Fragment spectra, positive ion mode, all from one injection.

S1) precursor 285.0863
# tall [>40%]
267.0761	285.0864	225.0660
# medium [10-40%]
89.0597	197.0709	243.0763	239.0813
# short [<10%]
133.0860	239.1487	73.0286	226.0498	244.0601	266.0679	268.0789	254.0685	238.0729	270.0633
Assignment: Fragments: 267.0761 C15H11N2O3+, 225.0660 C13H9N2O2+, 197.0709 C12H9N2O+. Ion C15H13N2O4+, likely [M+H]+ of C15H12N2O4; structure open. (p = 0.85). Eluted at 185 s.

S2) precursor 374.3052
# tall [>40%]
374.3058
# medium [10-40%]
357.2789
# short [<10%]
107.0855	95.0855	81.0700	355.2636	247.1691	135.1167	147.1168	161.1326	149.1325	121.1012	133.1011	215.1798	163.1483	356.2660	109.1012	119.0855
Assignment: Fragments: 357.2789 C24H37O2+, 107.0855 C8H11+. Composition C24H40NO2+; not identified further. Likely class: Steroids and steroid derivatives. (p = 1.00). Eluted at 189 s.

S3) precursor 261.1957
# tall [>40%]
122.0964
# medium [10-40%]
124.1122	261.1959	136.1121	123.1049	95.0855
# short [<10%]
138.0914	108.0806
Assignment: Peaks explained: 138.0914 C8H12NO+, 136.1121 C9H14N+, 124.1122 C8H14N+, 122.0964 C8H12N+, 108.0806 C7H10N+, 95.0855 C7H11+. Composition C16H25N2O+; not identified further. (p = 0.98). Eluted at 179 s.

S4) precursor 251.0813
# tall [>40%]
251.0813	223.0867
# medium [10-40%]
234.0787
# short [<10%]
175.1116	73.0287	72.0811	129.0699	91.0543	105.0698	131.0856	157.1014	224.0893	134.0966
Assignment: Fragments: 223.0867 C14H11N2O+, 73.0287 C3H5O2+. Ion C15H11N2O2+, likely [M+H]+ of C15H10N2O2; structure open. (p = 0.82). Eluted at 172 s.
Ranked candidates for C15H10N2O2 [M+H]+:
  5-hydroxy-10H-indolo[3,2-b]quinolin-11-one, O=c1c2ccccc2n(O)c2c1[nH]c1ccccc12 (41%)
  O=c1c2ccccc2[nH]c2c1[nH]c1ccc(O)cc12 (in silico) (4%)
  none of these (55%)

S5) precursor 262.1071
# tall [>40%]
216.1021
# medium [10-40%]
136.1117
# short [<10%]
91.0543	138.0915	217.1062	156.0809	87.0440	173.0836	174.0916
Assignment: Peaks explained: 216.1021 C13H14NO2+, 174.0916 C11H12NO+, 156.0809 C11H10N+, 138.0915 C8H12NO+, 91.0543 C7H7+, 87.0440 C4H7O2+. Ion C14H16NO4+, likely [M+H]+ of C14H15NO4; structure open. (p = 0.94). Eluted at 152 s.

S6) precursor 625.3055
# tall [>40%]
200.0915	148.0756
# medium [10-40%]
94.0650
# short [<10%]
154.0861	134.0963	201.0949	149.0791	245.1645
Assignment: Fragments: 245.1645 C15H21N2O+, 200.0915 C9H14NO4+, 154.0861 C8H12NO2+, 148.0756 C9H10NO+, 134.0963 C9H12N+, 94.0650 C6H8N+. Ion C33H45N4O6S+, likely [M+H]+ of C33H44N4O6S; structure open. (p = 0.93). Eluted at 179 s.

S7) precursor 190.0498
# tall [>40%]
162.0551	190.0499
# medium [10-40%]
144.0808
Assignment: Ion C10H8NO3+, likely [M+H]+ of C10H7NO3; structure open. Likely class: Quinolines and derivatives. (p = 0.96). Eluted at 139 s.
Ranked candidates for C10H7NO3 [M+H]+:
  Kynurenic acid, O=C(O)c1cc(=O)c2ccccc2[nH]1 (30%)
  8-hydroxy-2-quinolinecarboxylic acid, O=C(O)c1ccc2cccc(O)c2n1 (6%)
  none of these (64%)

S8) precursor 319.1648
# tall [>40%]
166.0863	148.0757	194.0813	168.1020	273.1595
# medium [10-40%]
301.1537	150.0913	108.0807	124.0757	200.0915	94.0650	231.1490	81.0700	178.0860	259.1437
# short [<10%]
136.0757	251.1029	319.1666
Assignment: Main product ions: 194.0813 C10H12NO3+, 166.0863 C9H12NO2+, 148.0757 C9H10NO+. Ion C17H23N2O4+, likely [M+H]+ of C17H22N2O4; structure open. (p = 0.79). Eluted at 150 s.

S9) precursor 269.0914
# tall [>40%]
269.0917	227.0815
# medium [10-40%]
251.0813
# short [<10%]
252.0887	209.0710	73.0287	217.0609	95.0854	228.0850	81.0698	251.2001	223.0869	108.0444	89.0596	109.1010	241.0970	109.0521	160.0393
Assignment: Main product ions: 251.0813 C15H11N2O2+, 227.0815 C13H11N2O2+. Ion C15H13N2O3+, likely [M+H]+ of C15H12N2O3; structure open. (p = 0.82). Eluted at 191 s.

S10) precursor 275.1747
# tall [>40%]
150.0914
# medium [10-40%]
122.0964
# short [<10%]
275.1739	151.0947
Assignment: Assigned ions: 150.0914 C9H12NO+, 122.0964 C8H12N+. Formula only (level 4): C16H22N2O2, [M+H]+. Eluted at 185 s.

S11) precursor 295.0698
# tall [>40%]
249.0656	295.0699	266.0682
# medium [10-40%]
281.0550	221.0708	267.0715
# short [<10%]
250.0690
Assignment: Assigned ions: 281.0550 C15H9N2O4+, 249.0656 C15H9N2O2+, 221.0708 C14H9N2O+. Composition C16H11N2O4+; not identified further. (p = 0.99). Eluted at 183 s.

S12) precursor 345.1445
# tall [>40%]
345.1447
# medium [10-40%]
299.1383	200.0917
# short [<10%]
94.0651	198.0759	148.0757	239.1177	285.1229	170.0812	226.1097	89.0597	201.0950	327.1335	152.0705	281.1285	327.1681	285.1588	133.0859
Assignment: Peaks explained: 299.1383 C17H19N2O3+, 200.0917 C9H14NO4+, 198.0759 C9H12NO4+, 94.0651 C6H8N+. Composition C18H21N2O5+; not identified further. (p = 0.92). Eluted at 140 s.

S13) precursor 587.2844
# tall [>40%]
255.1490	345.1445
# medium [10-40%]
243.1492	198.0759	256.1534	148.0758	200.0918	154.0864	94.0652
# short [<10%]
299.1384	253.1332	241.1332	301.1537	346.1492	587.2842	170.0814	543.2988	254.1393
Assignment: Assigned ions: 345.1445 C18H21N2O5+, 255.1490 C16H19N2O+. Ion C33H39N4O6+, likely [M+H]+ of C33H38N4O6; structure open. Likely class: Tetrapyrroles and derivatives. (p = 0.93). Eluted at 160 s.

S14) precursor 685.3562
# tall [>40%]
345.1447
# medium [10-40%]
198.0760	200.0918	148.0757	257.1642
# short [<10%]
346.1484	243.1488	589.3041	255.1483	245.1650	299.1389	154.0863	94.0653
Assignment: No annotation. Eluted at 136 s.

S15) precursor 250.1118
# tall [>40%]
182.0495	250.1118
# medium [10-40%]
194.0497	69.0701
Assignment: Peaks explained: 194.0497 C7H8N5S+, 182.0495 C6H8N5S+. Composition C11H16N5S+; not identified further. (p = 1.00). Eluted at 179 s.

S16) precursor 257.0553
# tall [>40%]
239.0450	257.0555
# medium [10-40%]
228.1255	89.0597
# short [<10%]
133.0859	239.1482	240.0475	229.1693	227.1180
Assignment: Ion C13H9N2O4+, likely [M+H]+ of C13H8N2O4; structure open. Likely class: Diazanaphthalenes. (p = 0.93). Eluted at 161 s.
Ranked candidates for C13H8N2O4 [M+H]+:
  Phenacein, O=C(O)c1cc(O)cc2nc3c(O)cccc3nc12 (8%)
  O=C(O)c1cccc2nc3c(O)ccc(O)c3nc12 (in silico) (7%)
  2,9-dihydroxyphenazine-1-carboxylic acid, O=C(O)c1c(O)ccc2nc3cccc(O)c3nc12 (5%)
  O=C(O)c1cccc2nc3c(O)c(O)ccc3nc12 (in silico) (4%)
  none of these (76%)

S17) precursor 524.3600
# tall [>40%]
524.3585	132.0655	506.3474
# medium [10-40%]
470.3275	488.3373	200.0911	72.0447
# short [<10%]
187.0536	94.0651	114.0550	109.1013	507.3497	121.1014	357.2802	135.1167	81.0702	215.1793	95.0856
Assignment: Fragments: 506.3474 C29H48NO6+, 132.0655 C5H10NO3+. Ion C29H50NO7+, likely [M+H]+ of C29H49NO7; structure open. Likely class: Steroids and steroid derivatives. (p = 0.80). Eluted at 182 s.

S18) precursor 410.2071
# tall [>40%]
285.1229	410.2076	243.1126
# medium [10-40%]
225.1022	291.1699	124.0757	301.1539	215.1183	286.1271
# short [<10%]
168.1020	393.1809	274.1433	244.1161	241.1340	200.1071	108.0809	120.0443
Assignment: Composition C23H28N3O4+; not identified further. (p = 0.99). Eluted at 185 s.

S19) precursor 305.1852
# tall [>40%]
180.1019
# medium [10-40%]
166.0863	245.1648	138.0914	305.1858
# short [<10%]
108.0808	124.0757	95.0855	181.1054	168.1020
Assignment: Peaks explained: 245.1648 C15H21N2O+, 180.1019 C10H14NO2+, 166.0863 C9H12NO2+, 138.0914 C8H12NO+. Composition C17H25N2O3+; not identified further. (p = 0.98). Eluted at 148 s.

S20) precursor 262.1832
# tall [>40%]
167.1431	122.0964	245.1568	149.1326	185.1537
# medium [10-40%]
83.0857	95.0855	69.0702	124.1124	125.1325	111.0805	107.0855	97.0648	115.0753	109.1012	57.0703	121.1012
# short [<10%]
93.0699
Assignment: Fragments: 245.1568 C13H25O2S+, 167.1431 C11H19O+, 149.1326 C11H17+, 122.0964 C8H12N+. The ion is best explained as C13H28NO2S+. Eluted at 181 s.

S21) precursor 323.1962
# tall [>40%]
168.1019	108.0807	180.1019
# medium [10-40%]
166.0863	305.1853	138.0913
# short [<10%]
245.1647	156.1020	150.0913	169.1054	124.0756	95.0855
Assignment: Fragments: 305.1853 C17H25N2O3+, 180.1019 C10H14NO2+, 168.1019 C9H14NO2+, 166.0863 C9H12NO2+, 138.0913 C8H12NO+, 108.0807 C7H10N+. Ion formula probably C17H27N2O4+. (p = 0.64). Eluted at 144 s.

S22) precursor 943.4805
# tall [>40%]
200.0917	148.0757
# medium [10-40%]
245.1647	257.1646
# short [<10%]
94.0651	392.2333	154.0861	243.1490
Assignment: Unknown. Eluted at 158 s.

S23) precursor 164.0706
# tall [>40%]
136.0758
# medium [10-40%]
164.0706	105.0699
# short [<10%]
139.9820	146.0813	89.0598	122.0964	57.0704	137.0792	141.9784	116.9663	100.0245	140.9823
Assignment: Fragment formulas: 136.0758 C8H10NO+, 105.0699 C8H9+. Composition C9H10NO2+; not identified further. (p = 1.00). Eluted at 134 s.
Ranked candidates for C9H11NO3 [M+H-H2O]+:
  Tyrosine, NC(Cc1ccc(O)cc1)C(=O)O (29%)
  none of these (71%)

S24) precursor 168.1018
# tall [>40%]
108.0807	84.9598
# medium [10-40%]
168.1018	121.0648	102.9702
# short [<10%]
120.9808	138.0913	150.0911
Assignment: Main product ions: 138.0913 C8H12NO+, 121.0648 C8H9O+, 108.0807 C7H10N+. Ion C9H14NO2+, likely [M+H]+ of C9H13NO2; structure open. (p = 0.96). Eluted at 146 s.

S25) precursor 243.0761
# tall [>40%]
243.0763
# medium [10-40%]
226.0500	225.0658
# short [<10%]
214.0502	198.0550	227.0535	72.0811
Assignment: Fragments: 226.0500 C13H8NO3+, 225.0658 C13H9N2O2+, 214.0502 C12H8NO3+. Ion C13H11N2O3+, likely [M+H]+ of C13H10N2O3; structure open. (p = 0.94). Eluted at 151 s.

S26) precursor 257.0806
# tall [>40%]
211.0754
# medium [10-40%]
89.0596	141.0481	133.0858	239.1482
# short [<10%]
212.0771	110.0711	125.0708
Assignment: Composition C15H13O4+; not identified further. (p = 0.95). Eluted at 130 s.

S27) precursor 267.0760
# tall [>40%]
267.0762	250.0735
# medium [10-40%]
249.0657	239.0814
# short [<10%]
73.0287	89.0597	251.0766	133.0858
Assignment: Peaks explained: 249.0657 C15H9N2O2+, 239.0814 C14H11N2O2+, 73.0287 C3H5O2+. Ion C15H11N2O3+, likely [M+H]+ of C15H10N2O3; structure open. (p = 0.97). Eluted at 144 s.
Ranked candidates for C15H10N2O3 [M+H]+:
  COc1ccc2c3cc[n+]([O-])c4ccc(=O)n(c2c1)c34 (4%)
  2,12-dihydroxybenzimidazolo[2,1-a]isoquinolin-3-one, O=c1cc2ccn3c4ccccc4n(O)c3c-2cc1O (4%)
  [O-][n+]1c2c(O)cccc2cc2c1c1ccccc1n2O (in silico) (3%)
  none of these (89%)

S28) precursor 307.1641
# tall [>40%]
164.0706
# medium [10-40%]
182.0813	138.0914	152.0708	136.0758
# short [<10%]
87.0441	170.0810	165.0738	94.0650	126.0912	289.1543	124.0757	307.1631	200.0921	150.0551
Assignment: Main product ions: 182.0813 C9H12NO3+, 164.0706 C9H10NO2+. Composition C16H23N2O4+; not identified further. (p = 0.99). Eluted at 130 s.

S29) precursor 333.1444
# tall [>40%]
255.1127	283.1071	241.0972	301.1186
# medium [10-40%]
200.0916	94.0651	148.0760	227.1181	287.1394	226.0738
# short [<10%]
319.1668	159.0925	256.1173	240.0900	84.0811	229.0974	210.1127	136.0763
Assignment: Assigned ions: 283.1071 C16H15N2O3+, 255.1127 C15H15N2O2+. Ion C17H21N2O5+, likely [M+H]+ of C17H20N2O5; structure open. (p = 0.74). Eluted at 149 s.

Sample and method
Source given for the study: environmental samples
Acquired on: Q Exactive
Preparation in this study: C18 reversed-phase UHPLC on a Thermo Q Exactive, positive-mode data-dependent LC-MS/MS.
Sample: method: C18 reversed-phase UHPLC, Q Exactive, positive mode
Project: EMP 500 Metabolomics
Keywords: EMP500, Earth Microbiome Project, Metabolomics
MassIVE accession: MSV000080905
